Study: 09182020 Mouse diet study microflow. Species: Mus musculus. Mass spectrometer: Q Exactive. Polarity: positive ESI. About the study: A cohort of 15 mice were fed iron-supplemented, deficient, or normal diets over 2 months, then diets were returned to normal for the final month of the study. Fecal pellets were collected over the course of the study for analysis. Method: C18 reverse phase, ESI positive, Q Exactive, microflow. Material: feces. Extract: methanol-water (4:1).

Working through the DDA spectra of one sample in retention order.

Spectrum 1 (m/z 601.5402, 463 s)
strong (>30%): 547.509 [C36H67O3+ (3 H2O lost)] 529.498 [C36H65O2+ (H8O4 lost)] 123.117 [C9H15+] 111.117 [C8H15+] 109.102 [C8H13+] 97.102 [C7H13+] 95.086 [C7H11+] 83.086 [C6H11+] 81.071 [C6H9+]
medium (5-30%): 263.237 [C18H31O+]
ID: Likely formula C36H72O6 ([M+H]+, ion C36H73O6+).

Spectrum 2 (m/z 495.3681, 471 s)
strong (>30%): 495.368 [C29H51O6+ (precursor)] 175.097 [C8H15O4+] 83.086 [C6H11+]
medium (5-30%): 213.112 [C11H17O4+] 157.086 [C8H13O3+] 135.117 [C10H15+] 111.081 [C7H11O+] 97.102 [C7H13+] 95.086 [C7H11+] 81.071 [C6H9+]
ID: C29H51O6+ fits the precursor and fragments; [M+H]+ of C29H50O6. Structure not assigned.

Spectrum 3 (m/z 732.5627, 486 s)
strong (>30%): 570.508 552.499 [C34H66NO4+] 280.263 [C18H34NO+] 262.253 [C18H32N+]
medium (5-30%): 534.489 [C34H64NO3+] 298.274 272.258 [C16H34NO2+] 133.101 [C10H13+] 95.086 [C7H11+] 81.071 [C6H9+]
ID: Likely formula C40H77NO10 ([M+H]+, ion C40H78NO10+). Class: Sphingolipids.

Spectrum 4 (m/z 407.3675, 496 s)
strong (>30%): 407.368 [C30H47+ (precursor)] 271.242 [C20H31+] 149.133 [C11H17+] 135.117 [C10H15+] 121.101 [C9H13+] 109.102 [C8H13+] 107.086 [C8H11+] 95.086 [C7H11+]
medium (5-30%): 179.107 133.101 [C10H13+]
ID: Ion formula C30H47+; adduct and structure open.

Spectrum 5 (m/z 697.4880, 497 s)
strong (>30%): 509.385 [C30H53O6+] 415.233 [C21H35O8+] 227.128 [C12H19O4+] 189.112 [C9H17O4+] 125.096 [C8H13O+] 97.102 [C7H13+]
medium (5-30%): 679.477 397.222 [C21H33O7+] 171.102 [C9H15O3+] 107.086 [C8H11+]
ID: Level 4: C39H68O10 | [M+H]+.

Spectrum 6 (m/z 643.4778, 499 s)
strong (>30%): 625.466 483.369 [C28H51O6+] 455.375 [C27H51O5+] 387.238 [C20H35O7+] 369.228 [C20H33O6+] 313.275 [C19H37O3+] 227.128 [C12H19O4+] 189.112 [C9H17O4+] 125.096 [C8H13O+] 97.102 [C7H13+]
ID: Likely formula C36H66O9 ([M+H]+, ion C36H67O9+).

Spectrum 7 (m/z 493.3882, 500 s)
strong (>30%): 493.389 [C30H53O5+ (precursor)] 109.102 [C8H13+] 95.086 [C7H11+] 81.071 [C6H9+]
medium (5-30%): 173.118 [C9H17O3+] 155.107 [C9H15O2+] 121.101 [C9H13+] 97.102 [C7H13+] 93.071 [C7H9+] 83.086 [C6H11+]
ID: Ion formula C30H53O5+; adduct and structure open.

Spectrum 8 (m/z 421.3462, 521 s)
strong (>30%): 421.347 [C30H45O+ (precursor)] 217.159 [C15H21O+]
medium (5-30%): 191.180 [C14H23+] 175.148 [C13H19+] 173.133 [C13H17+] 159.117 [C12H15+] 133.101 [C10H13+] 121.101 [C9H13+] 109.101 [C8H13+] 95.086 [C7H11+]
ID: Ion formula C30H45O+; adduct and structure open.

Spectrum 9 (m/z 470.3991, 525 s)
strong (>30%): 429.373 [C29H49O2+ (C2H3N lost)] 411.362 [C29H47O+ (C2H5NO lost)]
medium (5-30%): 393.351 [C29H45+ (C2H7NO2 lost)] 357.315 [C25H41O+] 271.205 217.158 [C15H21O+] 175.112 [C12H15O+] 159.117 [C12H15+] 109.101 [C8H13+] 95.086 [C7H11+]
ID: Ion formula C31H52NO2+; adduct and structure open. Another ion of the same compound would help confirm this.
